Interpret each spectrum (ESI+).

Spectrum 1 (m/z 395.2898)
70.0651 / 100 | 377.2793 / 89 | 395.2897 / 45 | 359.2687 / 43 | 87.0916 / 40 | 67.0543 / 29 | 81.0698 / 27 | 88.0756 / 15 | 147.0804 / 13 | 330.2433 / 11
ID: The ion is C22H39N2O4+. RT = 332 s.
Annotated peaks: 67.0543: C5H7+; 70.0651: C4H8N+; 81.0698: C6H9+; 87.0916: C4H11N2+; 88.0756: C4H10NO+; 147.0804: C10H11O+; 330.2433: C21H32NO2+ (loss of CH7NO2); 359.2687: C22H35N2O2+ (loss of 2 H2O); 377.2793: C22H37N2O3+ (loss of H2O); 395.2897: precursor

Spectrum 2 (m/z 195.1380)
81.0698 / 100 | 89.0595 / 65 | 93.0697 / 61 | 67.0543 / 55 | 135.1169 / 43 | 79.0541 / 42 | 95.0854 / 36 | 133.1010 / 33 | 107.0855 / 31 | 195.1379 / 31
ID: The ion is C12H19O2+. RT = 335 s.
Annotated peaks: 67.0543: C5H7+; 79.0541: C6H7+; 81.0698: C6H9+; 93.0697: C7H9+; 95.0854: C7H11+; 107.0855: C8H11+ (loss of C4H8O2); 133.1010: C10H13+ (loss of C2H6O2); 135.1169: C10H15+ (loss of C2H4O2); 195.1379: precursor

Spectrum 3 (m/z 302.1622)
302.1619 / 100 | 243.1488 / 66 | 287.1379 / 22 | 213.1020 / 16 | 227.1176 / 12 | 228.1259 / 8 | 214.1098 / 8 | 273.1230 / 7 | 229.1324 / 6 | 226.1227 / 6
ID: No annotation. RT = 336 s

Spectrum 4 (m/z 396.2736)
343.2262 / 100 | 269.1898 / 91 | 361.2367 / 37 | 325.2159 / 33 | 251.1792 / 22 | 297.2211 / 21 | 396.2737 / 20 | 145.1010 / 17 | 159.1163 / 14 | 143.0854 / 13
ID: The ion is C22H38NO5+. Class: Steroids and steroid derivatives. RT = 336 s.
Annotated peaks: 143.0854: C11H11+; 145.1010: C11H13+; 159.1163: C12H15+; 251.1792: C19H23+; 269.1898: C19H25O+; 297.2211: C21H29O+ (loss of CH9NO4); 325.2159: C22H29O2+ (loss of H9NO3); 343.2262: C22H31O3+ (loss of 2 H2O + NH3); 361.2367: C22H33O4+ (loss of H2O + NH3); 396.2737: precursor

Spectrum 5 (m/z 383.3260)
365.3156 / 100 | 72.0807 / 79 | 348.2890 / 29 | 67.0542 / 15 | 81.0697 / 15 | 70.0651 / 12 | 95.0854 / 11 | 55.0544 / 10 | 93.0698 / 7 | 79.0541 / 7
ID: Likely formula C22H42N2O3 ([M+H]+, ion C22H43N2O3+). RT = 337 s.
Annotated peaks: 55.0544: C4H7+; 67.0542: C5H7+; 70.0651: C4H8N+; 72.0807: C4H10N+; 79.0541: C6H7+; 81.0697: C6H9+; 93.0698: C7H9+; 95.0854: C7H11+; 348.2890: C22H38NO2+ (loss of H2O + NH3); 365.3156: C22H41N2O2+ (loss of H2O)

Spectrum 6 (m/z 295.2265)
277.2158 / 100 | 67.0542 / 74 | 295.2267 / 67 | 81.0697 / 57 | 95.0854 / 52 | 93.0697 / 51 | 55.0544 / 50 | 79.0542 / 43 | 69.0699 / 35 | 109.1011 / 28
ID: The ion is C18H31O3+. RT = 337 s.
Annotated peaks: 55.0544: C4H7+; 67.0542: C5H7+; 69.0699: C5H9+; 79.0542: C6H7+; 81.0697: C6H9+; 93.0697: C7H9+; 95.0854: C7H11+; 109.1011: C8H13+; 277.2158: C18H29O2+ (loss of H2O); 295.2267: precursor

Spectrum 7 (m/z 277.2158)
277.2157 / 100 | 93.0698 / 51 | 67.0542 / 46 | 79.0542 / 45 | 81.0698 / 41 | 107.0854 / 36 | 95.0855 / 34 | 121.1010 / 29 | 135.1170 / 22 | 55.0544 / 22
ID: The ion is C18H29O2+. RT = 337 s.
Annotated peaks: 55.0544: C4H7+; 67.0542: C5H7+; 79.0542: C6H7+; 81.0698: C6H9+; 93.0698: C7H9+; 95.0855: C7H11+; 107.0854: C8H11+; 121.1010: C9H13+; 135.1170: C10H15+; 277.2157: precursor

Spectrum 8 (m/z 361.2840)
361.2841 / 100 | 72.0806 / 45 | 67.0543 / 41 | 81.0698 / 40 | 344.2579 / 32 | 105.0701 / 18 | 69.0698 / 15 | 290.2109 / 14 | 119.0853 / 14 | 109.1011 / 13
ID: Best ion formula, uncertain: C22H37N2O2+. RT = 338 s.
Annotated peaks: 67.0543: C5H7+; 69.0698: C5H9+; 72.0806: C4H10N+; 81.0698: C6H9+; 105.0701: C8H9+; 109.1011: C8H13+; 119.0853: C9H11+; 290.2109: C18H28NO2+ (loss of C4H9N); 344.2579: C22H34NO2+ (loss of NH3); 361.2841: precursor

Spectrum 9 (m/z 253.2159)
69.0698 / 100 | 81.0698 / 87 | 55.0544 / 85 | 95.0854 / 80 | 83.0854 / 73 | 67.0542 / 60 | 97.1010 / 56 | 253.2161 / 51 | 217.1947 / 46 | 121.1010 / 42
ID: The ion is C16H29O2+. Class: Fatty Acyls. RT = 338 s.
Annotated peaks: 55.0544: C4H7+; 67.0542: C5H7+; 69.0698: C5H9+; 81.0698: C6H9+; 83.0854: C6H11+; 95.0854: C7H11+; 97.1010: C7H13+; 121.1010: C9H13+; 217.1947: C16H25+ (loss of 2 H2O); 253.2161: precursor

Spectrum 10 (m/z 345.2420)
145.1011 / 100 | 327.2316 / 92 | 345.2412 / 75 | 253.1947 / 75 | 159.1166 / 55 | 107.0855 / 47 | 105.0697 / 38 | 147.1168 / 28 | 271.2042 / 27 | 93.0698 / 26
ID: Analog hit: a known compound | CC1(C(=O)O)CCCC2(C)C1CCC13CC(CCC21)C1(CO)OC31 | [M+H-H2O]+ | delta +28.0313 | +C2H4. Ion formula C22H33O3+. Treat the relationship as a lead only. RT = 338 s.
Annotated peaks: 93.0698: C7H9+; 105.0697: C8H9+; 107.0855: C8H11+; 145.1011: C11H13+; 147.1168: C11H15+; 159.1166: C12H15+; 253.1947: C19H25+ (loss of C3H8O3); 327.2316: C22H31O2+ (loss of H2O); 345.2412: precursor

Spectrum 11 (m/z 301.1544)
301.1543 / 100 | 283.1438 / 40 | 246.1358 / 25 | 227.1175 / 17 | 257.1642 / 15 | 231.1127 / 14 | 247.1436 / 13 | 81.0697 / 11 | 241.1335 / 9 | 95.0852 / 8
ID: The ion is C17H21N2O3+. RT = 338 s.
Annotated peaks: 81.0697: C6H9+; 95.0852: C7H11+; 227.1175: C14H15N2O+ (loss of C3H6O2); 231.1127: C13H15N2O2+ (loss of C4H6O); 241.1335: C15H17N2O+ (loss of C2H4O2); 246.1358: C14H18N2O2+•; 247.1436: C14H19N2O2+ (loss of C3H2O); 257.1642: C16H21N2O+ (loss of CO2); 283.1438: C17H19N2O2+ (loss of H2O); 301.1543: precursor

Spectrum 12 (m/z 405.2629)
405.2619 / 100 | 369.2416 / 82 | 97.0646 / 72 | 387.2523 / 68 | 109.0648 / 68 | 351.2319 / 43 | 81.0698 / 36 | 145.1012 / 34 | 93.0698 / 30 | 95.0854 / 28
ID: Likely formula C24H36O5 ([M+H]+, ion C24H37O5+). RT = 338 s.
Annotated peaks: 81.0698: C6H9+; 93.0698: C7H9+; 95.0854: C7H11+; 97.0646: C6H9O+; 109.0648: C7H9O+; 145.1012: C11H13+; 351.2319: C24H31O2+ (loss of 3 H2O); 369.2416: C24H33O3+ (loss of 2 H2O); 387.2523: C24H35O4+ (loss of H2O); 405.2619: precursor
Candidates for C24H36O5 [M+H]+, with the chance of each: CC(C(O)CC(=O)O)C1CCC2C3CCC4=CC(=O)CCC4(C)C3CC(O)C12C (in silico) 10%; CC(CC(O)(O)C(=O)O)C1CCC2C3CCC4=CC(=O)CCC4(C)C3CCC12C 7%; CC1CC2C3CC=C4CC(O)CCC4(C)C3CCC2(C)C1C(=O)C(O)CC(=O)O 6%; something else 77%

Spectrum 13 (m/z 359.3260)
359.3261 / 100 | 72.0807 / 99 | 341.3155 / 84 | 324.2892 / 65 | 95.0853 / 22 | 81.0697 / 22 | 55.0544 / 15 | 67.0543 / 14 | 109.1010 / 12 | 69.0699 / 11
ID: Likely formula C20H42N2O3 ([M+H]+, ion C20H43N2O3+). RT = 340 s.
Annotated peaks: 55.0544: C4H7+; 67.0543: C5H7+; 69.0699: C5H9+; 72.0807: C4H10N+; 81.0697: C6H9+; 95.0853: C7H11+; 109.1010: C8H13+; 324.2892: C20H38NO2+ (loss of H2O + NH3); 341.3155: C20H41N2O2+ (loss of H2O); 359.3261: precursor
Candidates for C20H42N2O3 [M+H]+, with the chance of each: NCCCCNC(=O)CCCCCCCCC(O)CCCCCCO (in silico) 9%; NCCCCNC(=O)CCCCCCCC(O)CCCCCCCO (in silico) 7%; something else 84%

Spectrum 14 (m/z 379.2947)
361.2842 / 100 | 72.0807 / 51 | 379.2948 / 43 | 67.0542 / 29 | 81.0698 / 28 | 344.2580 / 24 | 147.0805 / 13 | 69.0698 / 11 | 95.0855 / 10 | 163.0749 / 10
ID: Likely formula C22H38N2O3 ([M+H]+, ion C22H39N2O3+). RT = 341 s.
Annotated peaks: 67.0542: C5H7+; 69.0698: C5H9+; 72.0807: C4H10N+; 81.0698: C6H9+; 95.0855: C7H11+; 147.0805: C10H11O+; 163.0749: C10H11O2+; 344.2580: C22H34NO2+ (loss of H2O + NH3); 361.2842: C22H37N2O2+ (loss of H2O); 379.2948: precursor

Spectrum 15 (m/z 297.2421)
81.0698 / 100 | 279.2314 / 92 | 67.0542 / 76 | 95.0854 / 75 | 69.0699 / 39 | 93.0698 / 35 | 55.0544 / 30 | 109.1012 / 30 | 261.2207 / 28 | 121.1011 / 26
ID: The ion is C18H33O3+. RT = 341 s.
Annotated peaks: 55.0544: C4H7+; 67.0542: C5H7+; 69.0699: C5H9+; 81.0698: C6H9+; 93.0698: C7H9+; 95.0854: C7H11+; 109.1012: C8H13+; 121.1011: C9H13+; 261.2207: C18H29O+ (loss of 2 H2O); 279.2314: C18H31O2+ (loss of H2O)

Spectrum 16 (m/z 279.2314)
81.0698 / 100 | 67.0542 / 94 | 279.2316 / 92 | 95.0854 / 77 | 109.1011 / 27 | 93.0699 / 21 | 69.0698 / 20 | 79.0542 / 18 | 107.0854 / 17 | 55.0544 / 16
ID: The ion is C18H31O2+. Class: Fatty Acyls. RT = 341 s.
Annotated peaks: 55.0544: C4H7+; 67.0542: C5H7+; 69.0698: C5H9+; 79.0542: C6H7+; 81.0698: C6H9+; 93.0699: C7H9+; 95.0854: C7H11+; 107.0854: C8H11+; 109.1011: C8H13+; 279.2316: precursor

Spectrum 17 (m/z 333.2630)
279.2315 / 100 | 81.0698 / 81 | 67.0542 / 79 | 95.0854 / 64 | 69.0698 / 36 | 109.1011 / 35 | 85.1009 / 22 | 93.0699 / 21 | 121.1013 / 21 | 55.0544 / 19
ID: Likely formula C18H36O5 ([M+H]+, ion C18H37O5+). RT = 342 s.
Annotated peaks: 55.0544: C4H7+; 67.0542: C5H7+; 69.0698: C5H9+; 81.0698: C6H9+; 85.1009: C6H13+; 93.0699: C7H9+; 95.0854: C7H11+; 109.1011: C8H13+; 121.1013: C9H13+; 279.2315: C18H31O2+ (loss of 3 H2O)
Candidates for C18H36O5 [M+H]+, with the chance of each: CCCCCC(O)C(O)CC(O)CCCCCCCCC(=O)O (in silico) 5%; 9,10,13-trihydroxystearic acid, CCCCCC(O)CCC(O)C(O)CCCCCCCC(=O)O 4%; 9,12,13-trihydroxyoctadecanoic acid, CCCCCC(O)C(O)CCC(O)CCCCCCCC(=O)O (in silico) 3%; something else 88%

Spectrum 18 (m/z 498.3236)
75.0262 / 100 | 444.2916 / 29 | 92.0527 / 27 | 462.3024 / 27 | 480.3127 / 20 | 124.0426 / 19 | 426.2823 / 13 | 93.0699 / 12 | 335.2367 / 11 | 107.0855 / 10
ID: Likely formula C27H47NO5S ([M+H]+, ion C27H48NO5S+). RT = 342 s.
Annotated peaks: 75.0262: C3H7S+; 92.0527: C3H10NS+; 93.0699: C7H9+; 107.0855: C8H11+; 124.0426: C3H10NO2S+; 335.2367: C24H31O+; 426.2823: C27H40NOS+ (loss of H8O4); 444.2916: C27H42NO2S+ (loss of 3 H2O); 462.3024: C27H44NO3S+ (loss of 2 H2O); 480.3127: C27H46NO4S+ (loss of H2O)
Candidates for C27H47NO5S [M+H]+, with the chance of each: CSCCNC(=O)CCC(C)C1CCC2C3C(O)C(O)C4CC(O)CCC4(C)C3CC(O)C12C (in silico) 12%; CSCCNC(=O)CCC(C)C1CCC2C3C(O)CC4(O)CC(O)CCC4(C)C3CC(O)C12C (in silico) 4%; something else 84%

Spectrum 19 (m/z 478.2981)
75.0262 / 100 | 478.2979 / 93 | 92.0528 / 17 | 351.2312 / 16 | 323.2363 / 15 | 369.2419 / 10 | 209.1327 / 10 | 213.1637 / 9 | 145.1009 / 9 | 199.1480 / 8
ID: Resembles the [M+H]+ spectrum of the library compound (CSCCNC1CCC2(C)C(C1)CC(O)C1C2CC(O)C2(C)C(C(C)CCC(=O)O)CCC12, m/z 482.3299); the precursor differs by -H4. Likely C27H43NO4S, observed as [M+H]+. Probably four fewer hydrogens (two more double bonds or rings); the site is not known. The scaffold is a hypothesis. RT = 342 s.
Annotated peaks: 75.0262: C3H7S+; 92.0528: C3H10NS+; 145.1009: C11H13+; 199.1480: C15H19+; 209.1327: C16H17+; 213.1637: C16H21+; 351.2312: C24H31O2+; 478.2979: precursor

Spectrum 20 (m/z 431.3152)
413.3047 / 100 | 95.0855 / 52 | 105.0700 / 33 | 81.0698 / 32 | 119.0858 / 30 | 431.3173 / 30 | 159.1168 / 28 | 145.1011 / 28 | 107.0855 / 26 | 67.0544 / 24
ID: The ion is C27H43O4+. RT = 342 s.
Annotated peaks: 67.0544: C5H7+; 81.0698: C6H9+; 95.0855: C7H11+; 105.0700: C8H9+; 107.0855: C8H11+; 119.0858: C9H11+; 145.1011: C11H13+; 159.1168: C12H15+; 413.3047: C27H41O3+ (loss of H2O); 431.3173: precursor

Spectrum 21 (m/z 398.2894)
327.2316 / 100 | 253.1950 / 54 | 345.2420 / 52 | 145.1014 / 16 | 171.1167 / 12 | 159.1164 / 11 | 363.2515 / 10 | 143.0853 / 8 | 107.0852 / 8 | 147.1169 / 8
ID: The ion is C22H40NO5+. RT = 343 s.
Annotated peaks: 107.0852: C8H11+; 143.0853: C11H11+; 145.1014: C11H13+; 147.1169: C11H15+; 159.1164: C12H15+; 171.1167: C13H15+; 253.1950: C19H25+; 327.2316: C22H31O2+ (loss of H9NO3); 345.2420: C22H33O3+ (loss of 2 H2O + NH3); 363.2515: C22H35O4+ (loss of H2O + NH3)

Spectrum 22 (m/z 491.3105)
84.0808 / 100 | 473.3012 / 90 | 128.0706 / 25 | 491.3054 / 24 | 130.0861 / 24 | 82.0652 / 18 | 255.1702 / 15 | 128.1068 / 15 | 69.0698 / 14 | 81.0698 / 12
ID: The ion is C27H43N2O6+. RT = 343 s.
Annotated peaks: 69.0698: C5H9+; 81.0698: C6H9+; 82.0652: C5H8N+; 84.0808: C5H10N+; 128.0706: C6H10NO2+; 128.1068: C7H14NO+; 130.0861: C6H12NO2+; 255.1702: C13H23N2O3+; 473.3012: C27H41N2O5+ (loss of H2O); 491.3054: precursor

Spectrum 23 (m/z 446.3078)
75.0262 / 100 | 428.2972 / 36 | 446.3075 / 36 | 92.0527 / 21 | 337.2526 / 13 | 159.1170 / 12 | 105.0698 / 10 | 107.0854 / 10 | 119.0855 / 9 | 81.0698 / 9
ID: Best ion formula, uncertain: C27H44NO2S+. RT = 345 s.
Annotated peaks: 75.0262: C3H7S+; 81.0698: C6H9+; 92.0527: C3H10NS+; 105.0698: C8H9+; 107.0854: C8H11+; 119.0855: C9H11+; 159.1170: C12H15+; 337.2526: C24H33O+; 428.2972: C27H42NOS+ (loss of H2O); 446.3075: precursor

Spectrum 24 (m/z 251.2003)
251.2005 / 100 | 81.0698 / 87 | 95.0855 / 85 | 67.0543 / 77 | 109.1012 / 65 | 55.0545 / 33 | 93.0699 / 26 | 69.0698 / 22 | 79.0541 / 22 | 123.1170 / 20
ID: The ion is C16H27O2+. RT = 345 s.
Annotated peaks: 55.0545: C4H7+; 67.0543: C5H7+; 69.0698: C5H9+; 79.0541: C6H7+; 81.0698: C6H9+; 93.0699: C7H9+; 95.0855: C7H11+; 109.1012: C8H13+; 123.1170: C9H15+; 251.2005: precursor

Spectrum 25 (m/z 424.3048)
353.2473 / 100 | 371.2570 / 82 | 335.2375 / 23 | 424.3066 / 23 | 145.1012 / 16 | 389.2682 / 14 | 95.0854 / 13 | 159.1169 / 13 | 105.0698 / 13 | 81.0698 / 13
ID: Tentative: 3-Dehydrocholic acid (C24H38O5, [M+NH4]+), C12CC(O)C3(C)C(C(C)CCC(=O)O)CCC3C1C(O)CC1CC(=O)CCC12C, or a close isomer. RT = 346 s.
Annotated peaks: 81.0698: C6H9+; 95.0854: C7H11+; 105.0698: C8H9+; 145.1012: C11H13+; 159.1169: C12H15+; 335.2375: C24H31O+ (loss of H11NO4); 353.2473: C24H33O2+ (loss of H9NO3); 371.2570: C24H35O3+ (loss of 2 H2O + NH3); 424.3066: precursor

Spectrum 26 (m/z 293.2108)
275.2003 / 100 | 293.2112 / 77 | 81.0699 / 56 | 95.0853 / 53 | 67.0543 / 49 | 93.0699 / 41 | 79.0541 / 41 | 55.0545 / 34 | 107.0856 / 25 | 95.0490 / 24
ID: The ion is C18H29O3+. Possibly formed in the source. RT = 347 s.
Annotated peaks: 55.0545: C4H7+; 67.0543: C5H7+; 79.0541: C6H7+; 81.0699: C6H9+; 93.0699: C7H9+; 95.0490: C6H7O+; 95.0853: C7H11+; 107.0856: C8H11+; 275.2003: C18H27O2+ (loss of H2O); 293.2112: precursor

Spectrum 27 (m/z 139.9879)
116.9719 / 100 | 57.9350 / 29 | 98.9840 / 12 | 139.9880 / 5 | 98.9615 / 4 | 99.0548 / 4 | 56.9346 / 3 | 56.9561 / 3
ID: Not annotated. RT = 347 s

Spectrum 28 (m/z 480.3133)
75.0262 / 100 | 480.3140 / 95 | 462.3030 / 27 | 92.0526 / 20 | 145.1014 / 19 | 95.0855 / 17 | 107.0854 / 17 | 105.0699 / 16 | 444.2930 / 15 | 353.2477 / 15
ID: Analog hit: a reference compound | CSCCNC1CCC2(C)C(C1)CC(O)C1C2CC(O)C2(C)C(C(C)CCC(=O)O)CCC12 | [M+H]+ | delta -2.0157 | -H2. So [M+H]+ of C27H45NO4S. Probably two fewer hydrogens (one more ring or double bond); the site is not known. The scaffold is a hypothesis. RT = 350 s.
Annotated peaks: 75.0262: C3H7S+; 92.0526: C3H10NS+; 95.0855: C7H11+; 105.0699: C8H9+; 107.0854: C8H11+; 145.1014: C11H13+; 353.2477: C24H33O2+; 444.2930: C27H42NO2S+ (loss of 2 H2O); 462.3030: C27H44NO3S+ (loss of H2O); 480.3140: precursor

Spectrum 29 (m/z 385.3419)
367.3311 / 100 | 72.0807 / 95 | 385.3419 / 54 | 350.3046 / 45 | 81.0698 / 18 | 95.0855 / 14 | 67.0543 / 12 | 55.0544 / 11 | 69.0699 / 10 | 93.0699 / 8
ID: Likely formula C22H44N2O3 ([M+H]+, ion C22H45N2O3+). Class: Fatty Acyls. RT = 351 s.
Annotated peaks: 55.0544: C4H7+; 67.0543: C5H7+; 69.0699: C5H9+; 72.0807: C4H10N+; 81.0698: C6H9+; 93.0699: C7H9+; 95.0855: C7H11+; 350.3046: C22H40NO2+ (loss of H2O + NH3); 367.3311: C22H43N2O2+ (loss of H2O); 385.3419: precursor

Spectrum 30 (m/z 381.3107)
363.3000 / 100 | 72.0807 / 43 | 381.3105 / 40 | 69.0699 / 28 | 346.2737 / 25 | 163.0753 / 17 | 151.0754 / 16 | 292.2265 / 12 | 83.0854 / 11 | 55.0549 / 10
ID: Best ion formula, uncertain: C22H41N2O3+. RT = 351 s.
Annotated peaks: 55.0549: C4H7+; 69.0699: C5H9+; 72.0807: C4H10N+; 83.0854: C6H11+; 151.0754: C9H11O2+; 163.0753: C10H11O2+; 292.2265: C18H30NO2+ (loss of C4H11NO); 346.2737: C22H36NO2+ (loss of H2O + NH3); 363.3000: C22H39N2O2+ (loss of H2O); 381.3105: precursor

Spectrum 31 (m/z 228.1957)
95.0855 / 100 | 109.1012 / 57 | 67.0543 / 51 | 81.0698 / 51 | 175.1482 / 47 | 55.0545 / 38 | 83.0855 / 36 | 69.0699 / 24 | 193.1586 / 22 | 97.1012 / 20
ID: The ion is C13H26NO2+. RT = 351 s.
Annotated peaks: 55.0545: C4H7+; 67.0543: C5H7+; 69.0699: C5H9+; 81.0698: C6H9+; 83.0855: C6H11+; 95.0855: C7H11+; 97.1012: C7H13+; 109.1012: C8H13+; 175.1482: C13H19+ (loss of 2 H2O + NH3); 193.1586: C13H21O+ (loss of H2O + NH3)

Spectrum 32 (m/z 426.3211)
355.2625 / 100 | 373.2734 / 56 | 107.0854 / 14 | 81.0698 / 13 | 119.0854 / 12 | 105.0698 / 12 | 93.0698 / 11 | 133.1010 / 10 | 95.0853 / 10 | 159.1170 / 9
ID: Putatively cholic acid (C24H40O5, [M+NH4]+): C1CC(C(C)CCC(=O)O)C2(C)C(O)CC3C(C(O)CC4CC(O)CCC43C)C12. RT = 352 s.
Annotated peaks: 81.0698: C6H9+; 93.0698: C7H9+; 95.0853: C7H11+; 105.0698: C8H9+; 107.0854: C8H11+; 119.0854: C9H11+; 133.1010: C10H13+; 159.1170: C12H15+; 355.2625: C24H35O2+ (loss of H9NO3); 373.2734: C24H37O3+ (loss of 2 H2O + NH3)

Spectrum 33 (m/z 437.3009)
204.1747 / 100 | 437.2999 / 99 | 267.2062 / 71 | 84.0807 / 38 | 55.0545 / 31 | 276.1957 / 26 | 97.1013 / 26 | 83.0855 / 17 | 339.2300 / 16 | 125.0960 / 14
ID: Likely formula C24H40N2O5 ([M+H]+, ion C24H41N2O5+). RT = 353 s.
Annotated peaks: 55.0545: C4H7+; 83.0855: C6H11+; 84.0807: C5H10N+; 97.1013: C7H13+; 125.0960: C8H13O+; 204.1747: C14H22N+; 267.2062: C15H27N2O2+; 276.1957: C17H26NO2+; 437.2999: precursor

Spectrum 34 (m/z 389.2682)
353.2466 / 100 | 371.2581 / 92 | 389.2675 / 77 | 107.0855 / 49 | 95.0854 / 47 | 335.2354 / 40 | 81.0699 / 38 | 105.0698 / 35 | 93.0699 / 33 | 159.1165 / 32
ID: The ion is C24H37O4+. RT = 354 s.
Annotated peaks: 81.0699: C6H9+; 93.0699: C7H9+; 95.0854: C7H11+; 105.0698: C8H9+; 107.0855: C8H11+; 159.1165: C12H15+; 353.2466: C24H33O2+ (loss of 2 H2O); 371.2581: C24H35O3+ (loss of H2O); 389.2675: precursor

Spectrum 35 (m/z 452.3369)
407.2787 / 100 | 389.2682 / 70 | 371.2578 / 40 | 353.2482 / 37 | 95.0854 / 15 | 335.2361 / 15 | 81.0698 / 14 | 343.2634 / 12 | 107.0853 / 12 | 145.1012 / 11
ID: Best ion formula, uncertain: C26H46NO5+. Class: Steroids and steroid derivatives. RT = 354 s.
Annotated peaks: 81.0698: C6H9+; 95.0854: C7H11+; 107.0853: C8H11+; 145.1012: C11H13+; 335.2361: C24H31O+; 343.2634: C23H35O2+; 353.2482: C24H33O2+ (loss of C2H13NO3); 371.2578: C24H35O3+ (loss of C2H11NO2); 389.2682: C24H37O4+ (loss of C2H9NO); 407.2787: C24H39O5+ (loss of C2H7N)

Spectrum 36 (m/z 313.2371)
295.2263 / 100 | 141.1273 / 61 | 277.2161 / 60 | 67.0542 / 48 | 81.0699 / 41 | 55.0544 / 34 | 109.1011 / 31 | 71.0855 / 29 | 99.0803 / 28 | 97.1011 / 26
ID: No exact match. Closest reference: FA 18:2;O ([M+H]+ 297.2424), shifted by +15.9949 (+O). Formula C18H32O4, [M+H]+. Most simply an extra oxygen (hydroxylated or oxidized form), position undetermined. The scaffold is a hypothesis. RT = 354 s.
Annotated peaks: 55.0544: C4H7+; 67.0542: C5H7+; 71.0855: C5H11+; 81.0699: C6H9+; 97.1011: C7H13+; 99.0803: C6H11O+; 109.1011: C8H13+; 277.2161: C18H29O2+ (loss of 2 H2O); 295.2263: C18H31O3+ (loss of H2O)

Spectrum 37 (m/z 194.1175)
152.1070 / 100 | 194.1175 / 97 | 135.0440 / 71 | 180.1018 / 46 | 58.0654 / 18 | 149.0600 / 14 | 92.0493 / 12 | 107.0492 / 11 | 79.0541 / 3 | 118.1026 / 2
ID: Best ion formula, uncertain: C11H16NO2+. RT = 355 s.
Annotated peaks: 58.0654: C3H8N+; 92.0493: C6H6N+; 107.0492: C7H7O+ (loss of C4H9NO); 135.0440: C8H7O2+ (loss of C3H9N); 149.0600: C9H9O2+ (loss of C2H7N); 152.1070: C9H14NO+ (loss of C2H2O); 180.1018: C10H14NO2+ (loss of CH2); 194.1175: precursor

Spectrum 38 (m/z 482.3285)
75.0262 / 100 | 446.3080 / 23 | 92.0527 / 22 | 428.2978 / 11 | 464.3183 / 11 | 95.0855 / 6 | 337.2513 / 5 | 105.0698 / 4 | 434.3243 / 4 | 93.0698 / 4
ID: Likely formula C27H47NO4S ([M+H]+, ion C27H48NO4S+). RT = 356 s.
Annotated peaks: 75.0262: C3H7S+; 92.0527: C3H10NS+; 95.0855: C7H11+; 105.0698: C8H9+; 337.2513: C24H33O+; 428.2978: C27H42NOS+ (loss of 3 H2O); 446.3080: C27H44NO2S+ (loss of 2 H2O); 464.3183: C27H46NO3S+ (loss of H2O)
Candidates for C27H47NO4S [M+H]+, with the chance of each: CSCCNC(=O)CCC(C)C1CCC2C3C(O)CC4CC(O)CCC4(C)C3CC(O)C12C 45%; CSCCNC(=O)CCC(C)C1CCC2C3C(O)C(O)C4CC(O)CCC4(C)C3CCC12C 14%; CSCCNC(=O)CCC(C)C1C(O)CC2C3C(O)CC4CC(O)CCC4(C)C3CCC21C (in silico) 3%; something else 38%

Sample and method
Organism: Mus musculus
Acquired on: Q Exactive
Study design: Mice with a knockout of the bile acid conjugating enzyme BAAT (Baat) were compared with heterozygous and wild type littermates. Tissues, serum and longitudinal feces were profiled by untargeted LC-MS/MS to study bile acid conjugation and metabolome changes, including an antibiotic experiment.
Material: feces
Extract: 70% methanol
Genotype: Baat knockout
Study: BAAT knockout mouse metabolome
